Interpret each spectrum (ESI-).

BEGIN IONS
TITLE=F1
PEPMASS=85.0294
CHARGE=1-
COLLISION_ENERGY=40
55.0186 19 C3H3O- loss of CH2O
57.0343 16 C3H5O- loss of CO
71.9192 3
85.0294 100 C4H5O2- (precursor)
END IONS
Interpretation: Likely formula C4H6O2 ([M-H]-, ion C4H5O2-). Eluted at 370 s.
Chance of each structure for C4H6O2 [M-H]-: Methacrylic acid, C=C(C)C(=O)O (0.24); Cyclopropane carboxylic acid, O=C(O)C1CC1 (0.06); 1-(oxiran-2-yl)ethenol, C=C(O)C1CO1 (0.04); not listed (0.66)

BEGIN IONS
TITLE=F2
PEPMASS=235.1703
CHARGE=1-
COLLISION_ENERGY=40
61.9882 9
78.9587 3
99.9251 3
177.0922 6 C11H13O2- loss of C4H10
178.0998 5
190.8489 18
205.1236 10 C13H17O2- loss of C2H6
208.8592 5
220.1469 100 C14H20O2-•
235.1714 9 C15H23O2- (precursor)
END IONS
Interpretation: Likely formula C15H24O2 ([M-H]-, ion C15H23O2-). Likely class: Phenols. Eluted at 372 s.
Chance of each structure for C15H24O2 [M-H]-: 2,6-di-tert-butyl-4-methoxyphenol, COc1cc(C(C)(C)C)c(O)c(C(C)(C)C)c1 (0.31); 2,5-Di-tert-butyl-4-methoxyphenol, COc1cc(C(C)(C)C)c(O)cc1C(C)(C)C (0.16); not listed (0.53)

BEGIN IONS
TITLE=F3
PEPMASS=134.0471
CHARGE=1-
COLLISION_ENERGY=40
56.0445 1
65.0144 2 C3HN2- loss of C2H3N3
72.9190 1
79.0284 1
80.9647 2
90.9234 3
92.0253 31 C4H2N3- loss of CH2N2
99.9258 2
107.0363 20 C4H3N4- loss of HCN
134.0471 100 C5H4N5- (precursor)
END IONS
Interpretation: Ion formula C5H4N5-; adduct and structure open. Eluted at 373 s.

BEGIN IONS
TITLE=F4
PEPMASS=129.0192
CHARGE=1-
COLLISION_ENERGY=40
57.0343 100 C3H5O- loss of C2O3
67.0187 89 C4H3O- loss of CH2O3
85.0293 30 C4H5O2- loss of CO2
129.0189 28 C5H5O4- (precursor)
END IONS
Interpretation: Ion formula C5H5O4-; adduct and structure open. Eluted at 374 s.

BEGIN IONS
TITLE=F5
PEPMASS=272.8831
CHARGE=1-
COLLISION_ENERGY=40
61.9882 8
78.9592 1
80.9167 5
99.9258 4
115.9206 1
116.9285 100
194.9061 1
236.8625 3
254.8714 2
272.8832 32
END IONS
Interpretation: Unknown. Eluted at 375 s.

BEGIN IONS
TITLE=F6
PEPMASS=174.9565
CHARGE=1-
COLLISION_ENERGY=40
58.0294 2
78.9589 45 O3P- loss of CH5O3P
80.9165 4
88.0405 6
89.0437 5
92.9744 2
131.0547 2
156.9460 100 CH3O5P2- loss of H2O
156.9670 2
174.9568 20 CH5O6P2- (precursor)
END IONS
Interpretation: Likely formula CH6O6P2 ([M-H]-, ion CH5O6P2-). Likely class: Organic phosphonic acids and derivatives. Eluted at 375 s.
Chance of each structure for CH6O6P2 [M-H]-: Medronic acid, O=P(O)(O)CP(=O)(O)O (0.50); [hydroxy(hydroxymethyl)phosphoryl]phosphonic acid, O=P(O)(O)P(=O)(O)CO (0.05); not listed (0.45)

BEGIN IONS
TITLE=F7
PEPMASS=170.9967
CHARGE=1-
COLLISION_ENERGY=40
59.0137 4 C2H3O2-
78.9589 3
96.9600 60 HO4S- loss of C3H6O2
109.0654 3
127.0764 24
127.1126 8
140.0800 2
153.0923 2
157.1013 2
170.9969 100 C3H7O6S- (precursor)
END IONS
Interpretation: Ion formula C3H7O6S-; adduct and structure open. Likely class: Organic sulfuric acids and derivatives. Eluted at 375 s.

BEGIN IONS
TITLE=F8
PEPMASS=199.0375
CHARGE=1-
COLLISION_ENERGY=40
62.9640 85
78.9591 3
80.9747 38 H2O3P-
84.9383 1
98.9538 1
99.9256 3
126.9494 1
199.0378 100 C5H12O6P- (precursor)
END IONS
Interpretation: Ion formula probably C5H12O6P-. Eluted at 375 s.

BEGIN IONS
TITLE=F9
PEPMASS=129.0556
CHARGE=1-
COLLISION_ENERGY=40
57.0343 98 C3H5O- loss of C3H4O2
59.0133 17 C2H3O2- loss of C4H6O
65.9379 17
67.0188 100 C4H3O- loss of C2H6O2
85.0295 24 C4H5O2- loss of C2H4O
129.0555 20 C6H9O3- (precursor)
END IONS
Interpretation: Ion formula C6H9O3-; adduct and structure open. Eluted at 376 s.

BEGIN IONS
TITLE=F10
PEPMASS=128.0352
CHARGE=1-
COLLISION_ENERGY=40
67.0184 1 C4H3O- loss of CH3NO2
82.0298 2 C4H4NO- loss of CH2O2
126.0583 1
128.0352 100 C5H6NO3- (precursor)
END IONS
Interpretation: Ion formula C5H6NO3-; adduct and structure open. Eluted at 377 s.

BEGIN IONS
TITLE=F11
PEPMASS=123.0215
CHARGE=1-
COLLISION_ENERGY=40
62.9644 2
78.9590 100 O3P- loss of C3H8
79.9576 2
79.9667 3
80.9746 2
81.0456 2
82.0297 4
95.0134 3
108.0215 3
123.0216 100 C3H8O3P- (precursor)
END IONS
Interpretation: Likely formula C3H9O3P ([M-H]-, ion C3H8O3P-). Likely class: Organic phosphonic acids and derivatives. Eluted at 377 s.
Chance of each structure for C3H9O3P [M-H]-: propylphosphonic acid, CCCP(=O)(O)O (0.28); propan-2-ylphosphonic acid, CC(C)P(=O)(O)O (0.09); not listed (0.63)

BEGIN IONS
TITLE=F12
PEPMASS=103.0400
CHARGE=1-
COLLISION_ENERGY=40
57.0343 100 C3H5O- loss of CH2O2
59.0135 49 C2H3O2- loss of C2H4O
59.0246 21
71.0500 36
103.0400 82 C4H7O3- (precursor)
END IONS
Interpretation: Ion formula C4H7O3-; adduct and structure open. Eluted at 377 s.

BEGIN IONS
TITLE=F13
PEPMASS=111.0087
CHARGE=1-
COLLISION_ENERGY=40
55.0186 34 C3H3O- loss of C2O2
67.0188 5 C4H3O- loss of CO2
78.9589 22
81.0222 4
81.0345 3
83.0138 100 C4H3O2- loss of CO
83.0502 5
111.0087 25 C5H3O3- (precursor)
END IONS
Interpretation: Ion formula C5H3O3-; adduct and structure open. Possibly formed in the source. Eluted at 378 s.

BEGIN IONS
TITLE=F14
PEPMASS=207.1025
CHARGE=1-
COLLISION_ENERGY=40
78.9589 21
85.0658 18 C5H9O-
91.0188 7
93.0344 100 C6H5O-
126.9291 23
137.0243 100 C7H5O3- loss of C5H10
143.0499 7 C10H7O- loss of C2H8O2
197.8955 17
207.1026 86 C12H15O3- (precursor)
END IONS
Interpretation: Likely formula C12H16O3 ([M-H]-, ion C12H15O3-). Likely class: Benzene and substituted derivatives. Eluted at 378 s.
Chance of each structure for C12H16O3 [M-H]-: Isoamyl salicylate, CC(C)CCOC(=O)c1ccccc1O (0.32); Amyl salicylate, CCCCCOC(=O)c1ccccc1O (0.21); 2-methylbutyl 2-hydroxybenzoate, CCC(C)COC(=O)c1ccccc1O (0.04); not listed (0.43)

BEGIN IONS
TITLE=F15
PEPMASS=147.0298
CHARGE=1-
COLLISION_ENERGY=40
57.0342 29 C3H5O- loss of C2H2O4
59.0136 100 C2H3O2- loss of C3H4O3
75.0087 20 C2H3O3- loss of C3H4O2
85.0292 44 C4H5O2- loss of CH2O3
87.0086 69 C3H3O3- loss of C2H4O2
129.0183 20 C5H5O4- loss of H2O
147.0300 78 C5H7O5- (precursor)
END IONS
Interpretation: Ion formula C5H7O5-; adduct and structure open. Eluted at 380 s.

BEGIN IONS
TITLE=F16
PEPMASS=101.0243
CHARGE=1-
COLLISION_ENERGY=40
51.9835 43
57.0343 100 C3H5O- loss of CO2
85.9864 43
101.0244 81 C4H5O3- (precursor)
END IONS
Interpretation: Ion formula C4H5O3-; adduct and structure open. Eluted at 380 s.

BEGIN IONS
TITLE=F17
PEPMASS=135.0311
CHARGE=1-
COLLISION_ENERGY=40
65.0142 3 C3HN2- loss of C2H2N2O
75.0083 2
90.9233 2
92.0254 69 C4H2N3- loss of HNCO
93.0344 4
99.9256 2
107.0502 5
108.0204 3
109.9419 14
135.0313 100 C5H3N4O- (precursor)
END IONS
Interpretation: Ion formula C5H3N4O-; adduct and structure open. Likely class: Imidazopyrimidines. Eluted at 381 s.

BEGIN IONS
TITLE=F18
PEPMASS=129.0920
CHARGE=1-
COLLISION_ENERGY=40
57.0344 15 C3H5O- loss of C4H8O
59.0138 4 C2H3O2- loss of C5H10
67.0187 15 C4H3O- loss of C3H10O
70.9892 3
85.0295 6 C4H5O2- loss of C3H8
85.9456 3
129.0920 100 C7H13O2- (precursor)
END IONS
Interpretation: Likely formula C7H14O2 ([M-H]-, ion C7H13O2-). Likely class: Fatty Acyls. Eluted at 381 s.

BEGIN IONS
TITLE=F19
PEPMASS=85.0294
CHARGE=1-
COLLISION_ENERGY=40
55.0186 22 C3H3O- loss of CH2O
57.0342 15 C3H5O- loss of CO
85.0294 100 C4H5O2- (precursor)
END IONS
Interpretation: Likely formula C4H6O2 ([M-H]-, ion C4H5O2-). Eluted at 382 s.
Chance of each structure for C4H6O2 [M-H]-: Methacrylic acid, C=C(C)C(=O)O (0.33); Crotonic acid, CC=CC(=O)O (0.14); not listed (0.53)

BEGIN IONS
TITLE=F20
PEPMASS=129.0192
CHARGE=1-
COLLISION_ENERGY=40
57.0341 93 C3H5O- loss of C2O3
67.0189 100 C4H3O- loss of CH2O3
85.0293 38 C4H5O2- loss of CO2
END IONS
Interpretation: Ion formula C5H5O4-; adduct and structure open. Eluted at 385 s.

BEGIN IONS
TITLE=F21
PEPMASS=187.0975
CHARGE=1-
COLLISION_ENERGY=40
87.0085 5 C3H3O3-
97.0659 12 C6H9O- loss of C3H6O3
99.9260 7
102.0559 9
123.0812 7 C8H11O- loss of CH2O2 + H2O
125.0608 7 C7H9O2- loss of C2H6O2
125.0970 100 C8H13O- loss of CH2O3
143.0716 7 C7H11O3- loss of C2H4O
179.7847 4
187.0973 64 C9H15O4- (precursor)
END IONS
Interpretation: Ion formula C9H15O4-; adduct and structure open. Eluted at 385 s.

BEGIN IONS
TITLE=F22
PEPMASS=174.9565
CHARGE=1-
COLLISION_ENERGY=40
58.0293 2
62.9639 2
78.9589 45 O3P- loss of CH5O3P
80.9166 6
88.0401 5
89.0435 4
92.9743 2
145.0619 2
156.9460 100 CH3O5P2- loss of H2O
174.9568 22 CH5O6P2- (precursor)
END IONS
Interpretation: Likely formula CH6O6P2 ([M-H]-, ion CH5O6P2-). Likely class: Organic phosphonic acids and derivatives. Eluted at 386 s.
Chance of each structure for CH6O6P2 [M-H]-: Medronic acid, O=P(O)(O)CP(=O)(O)O (0.50); [hydroxy(hydroxymethyl)phosphoryl]phosphonic acid, O=P(O)(O)P(=O)(O)CO (0.05); not listed (0.45)

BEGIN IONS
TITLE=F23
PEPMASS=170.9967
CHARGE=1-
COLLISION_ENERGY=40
52.9706 1
59.0135 5 C2H3O2-
78.9589 2
91.0401 2
96.9600 60 HO4S- loss of C3H6O2
127.0763 18
127.1125 4
170.9967 100 C3H7O6S- (precursor)
END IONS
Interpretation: Ion formula C3H7O6S-; adduct and structure open. Likely class: Organic sulfuric acids and derivatives. Eluted at 386 s.

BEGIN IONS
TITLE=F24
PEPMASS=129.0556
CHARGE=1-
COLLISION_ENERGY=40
52.0409 16
57.0343 91 C3H5O- loss of C3H4O2
59.0134 29 C2H3O2- loss of C4H6O
67.0189 100 C4H3O- loss of C2H6O2
83.0130 20 C4H3O2- loss of C2H6O
85.0292 52 C4H5O2- loss of C2H4O
129.0558 29 C6H9O3- (precursor)
END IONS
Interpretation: Ion formula C6H9O3-; adduct and structure open. Eluted at 387 s.

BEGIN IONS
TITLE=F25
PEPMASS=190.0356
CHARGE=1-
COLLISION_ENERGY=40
57.0342 78 C3H5O-
71.0135 40 C3H3O2-
85.0295 41 C4H5O2-
99.0085 55 C4H3O3- loss of C2H5NO3
99.9256 74
102.0194 50 C3H4NO3- loss of C3H4O3
129.0192 100 C5H5O4- loss of CH3NO2
END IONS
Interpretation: Ion formula C6H8NO6-; adduct and structure open. Eluted at 388 s.

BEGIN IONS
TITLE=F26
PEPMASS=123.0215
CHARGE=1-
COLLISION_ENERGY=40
50.9256 2
55.9070 2
62.9638 3
78.9590 96 O3P- loss of C3H8
79.9667 2
81.0455 2
81.0596 2
82.0296 3
95.0137 3
123.0215 100 C3H8O3P- (precursor)
END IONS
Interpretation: Likely formula C3H9O3P ([M-H]-, ion C3H8O3P-). Likely class: Organic phosphonic acids and derivatives. Eluted at 388 s.
Chance of each structure for C3H9O3P [M-H]-: propylphosphonic acid, CCCP(=O)(O)O (0.28); propan-2-ylphosphonic acid, CC(C)P(=O)(O)O (0.09); not listed (0.63)

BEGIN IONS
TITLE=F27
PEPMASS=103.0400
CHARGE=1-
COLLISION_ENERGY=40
57.0342 100 C3H5O- loss of CH2O2
59.0136 59 C2H3O2- loss of C2H4O
59.0248 32
61.0358 20
71.0500 31
87.8944 20
98.0640 22
103.0399 72 C4H7O3- (precursor)
END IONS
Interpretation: Ion formula C4H7O3-; adduct and structure open. Eluted at 389 s.

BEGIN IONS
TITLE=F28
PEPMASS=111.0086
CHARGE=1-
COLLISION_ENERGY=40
55.0186 41 C3H3O- loss of C2O2
57.9731 4
78.9588 24
83.0138 100 C4H3O2- loss of CO
83.0499 10
101.0325 4
111.0087 29 C5H3O3- (precursor)
END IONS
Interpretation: Ion formula C5H3O3-; adduct and structure open. Possibly formed in the source. Eluted at 389 s.

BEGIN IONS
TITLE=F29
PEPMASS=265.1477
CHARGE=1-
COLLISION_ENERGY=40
89.0570 2
96.9600 100 HO4S-
116.9277 3
265.1470 95 C12H25O4S- (precursor)
END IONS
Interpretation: Likely formula C12H26O4S ([M-H]-, ion C12H25O4S-). Likely class: Organic sulfuric acids and derivatives. Eluted at 391 s.
Chance of each structure for C12H26O4S [M-H]-: Dodecyl sulfate, CCCCCCCCCCCCOS(=O)(=O)O (0.30); dodecan-5-yl hydrogen sulfate, CCCCCCCC(CCCC)OS(=O)(=O)O (0.05); 2-butyloctyl hydrogen sulfate, CCCCCCC(CCCC)COS(=O)(=O)O (0.04); dodecan-4-yl hydrogen sulfate, CCCCCCCCC(CCC)OS(=O)(=O)O (0.04); dodecan-6-yl hydrogen sulfate, CCCCCCC(CCCCC)OS(=O)(=O)O (0.04); not listed (0.53)

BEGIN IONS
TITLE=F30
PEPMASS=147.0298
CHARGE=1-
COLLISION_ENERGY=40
57.0342 17 C3H5O- loss of C2H2O4
59.0136 100 C2H3O2- loss of C3H4O3
61.9880 18
71.0138 13 C3H3O2- loss of C2H4O3
75.0086 18 C2H3O3- loss of C3H4O2
85.0293 21 C4H5O2- loss of CH2O3
87.0085 28 C3H3O3- loss of C2H4O2
99.0087 13 C4H3O3- loss of CH4O2
129.0190 27 C5H5O4- loss of H2O
147.0289 66 C5H7O5- (precursor)
END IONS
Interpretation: Ion formula C5H7O5-; adduct and structure open. Eluted at 391 s.

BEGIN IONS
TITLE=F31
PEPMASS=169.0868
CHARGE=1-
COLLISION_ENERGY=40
57.0344 4
59.0138 2
71.0140 4 C3H3O2- loss of C6H10O
81.9532 9
91.1138 3
97.0655 3
123.0922 3
125.0608 4 C7H9O2- loss of C2H4O
125.0970 100 C8H13O- loss of CO2
135.8315 3
END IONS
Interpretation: Likely formula C9H14O3 ([M-H]-, ion C9H13O3-). Eluted at 392 s.
Chance of each structure for C9H14O3 [M-H]-: CC(=O)C1CC(C(=O)O)C1(C)C (0.07); 2,2-dimethyl-4-oxocyclohexane-1-carboxylic acid, CC1(C)CC(=O)CCC1C(=O)O (0.07); 3,3-dimethyl-4-oxocyclohexane-1-carboxylic acid, CC1(C)CC(C(=O)O)CCC1=O (0.05); 2,2-dimethyl-5-oxocyclohexane-1-carboxylic acid, CC1(C)CCC(=O)CC1C(=O)O (0.04); 1-methyl-2-oxabicyclo[2.2.2]octane-3-carboxylic acid, CC12CCC(CC1)C(C(=O)O)O2 (0.03); not listed (0.74)

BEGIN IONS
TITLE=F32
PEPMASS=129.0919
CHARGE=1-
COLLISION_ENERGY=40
57.0342 12 C3H5O- loss of C4H8O
58.9937 3
67.0187 13 C4H3O- loss of C3H10O
83.0135 3
85.0293 5 C4H5O2- loss of C3H8
89.9126 3
109.0394 3
119.8485 3
129.0920 100 C7H13O2- (precursor)
END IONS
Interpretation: Likely formula C7H14O2 ([M-H]-, ion C7H13O2-). Eluted at 393 s.

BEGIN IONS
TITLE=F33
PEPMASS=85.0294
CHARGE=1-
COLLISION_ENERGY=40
55.0186 22 C3H3O- loss of CH2O
57.0343 12 C3H5O- loss of CO
85.0294 100 C4H5O2- (precursor)
END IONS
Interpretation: Likely formula C4H6O2 ([M-H]-, ion C4H5O2-). Eluted at 393 s.
Chance of each structure for C4H6O2 [M-H]-: Methacrylic acid, C=C(C)C(=O)O (0.33); Crotonic acid, CC=CC(=O)O (0.14); not listed (0.53)

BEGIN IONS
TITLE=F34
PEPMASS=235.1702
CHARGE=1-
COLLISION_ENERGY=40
61.9880 8
100.9335 7
115.9204 6
134.8944 26
190.8483 17
199.8507 19
205.1231 9 C13H17O2- loss of C2H6
216.9124 7
220.1468 100 C14H20O2-•
235.1705 13 C15H23O2- (precursor)
END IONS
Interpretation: Likely formula C15H24O2 ([M-H]-, ion C15H23O2-). Eluted at 394 s.
Chance of each structure for C15H24O2 [M-H]-: 2,6-di-tert-butyl-4-methoxyphenol, COc1cc(C(C)(C)C)c(O)c(C(C)(C)C)c1 (0.23); 2,5-Di-tert-butyl-4-methoxyphenol, COc1cc(C(C)(C)C)c(O)cc1C(C)(C)C (0.14); 3,5-ditert-butyl-4-methoxyphenol, COc1c(C(C)(C)C)cc(O)cc1C(C)(C)C (0.04); not listed (0.59)

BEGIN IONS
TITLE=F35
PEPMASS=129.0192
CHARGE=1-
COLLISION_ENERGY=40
57.0341 61 C3H5O- loss of C2O3
67.0187 100 C4H3O- loss of CH2O3
85.0293 26 C4H5O2- loss of CO2
129.0190 24 C5H5O4- (precursor)
END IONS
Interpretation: Ion formula C5H5O4-; adduct and structure open. Eluted at 395 s.

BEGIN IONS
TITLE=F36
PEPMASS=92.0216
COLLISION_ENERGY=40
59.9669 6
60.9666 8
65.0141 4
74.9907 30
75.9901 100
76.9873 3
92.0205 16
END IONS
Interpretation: Unassigned. Eluted at 397 s.

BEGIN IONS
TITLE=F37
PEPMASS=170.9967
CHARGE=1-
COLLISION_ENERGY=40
57.8960 2
59.0136 6 C2H3O2-
71.0501 3
85.0290 2
96.9600 59 HO4S- loss of C3H6O2
127.0763 31
127.1129 6
134.8650 4
136.8620 2
170.9968 100 C3H7O6S- (precursor)
END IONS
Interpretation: Ion formula C3H7O6S-; adduct and structure open. Likely class: Organic sulfuric acids and derivatives. Eluted at 397 s.

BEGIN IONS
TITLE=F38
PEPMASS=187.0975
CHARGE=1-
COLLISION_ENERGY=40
57.0344 4 C3H5O-
97.0657 13 C6H9O- loss of C3H6O3
99.9261 4
102.0562 7
123.0816 6 C8H11O- loss of CH2O2 + H2O
125.0608 5 C7H9O2- loss of C2H6O2
125.0971 100 C8H13O- loss of CH2O3
137.9407 6
143.0711 9 C7H11O3- loss of C2H4O
187.0978 73 C9H15O4- (precursor)
END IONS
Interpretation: Ion formula C9H15O4-; adduct and structure open. Likely class: Fatty Acyls. Eluted at 397 s.

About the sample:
Mass spectrometer: Thermo Q Exactive HF-X Orbitrap
Method: data-dependent MS/MS, negative mode
Run type: pooled QC
This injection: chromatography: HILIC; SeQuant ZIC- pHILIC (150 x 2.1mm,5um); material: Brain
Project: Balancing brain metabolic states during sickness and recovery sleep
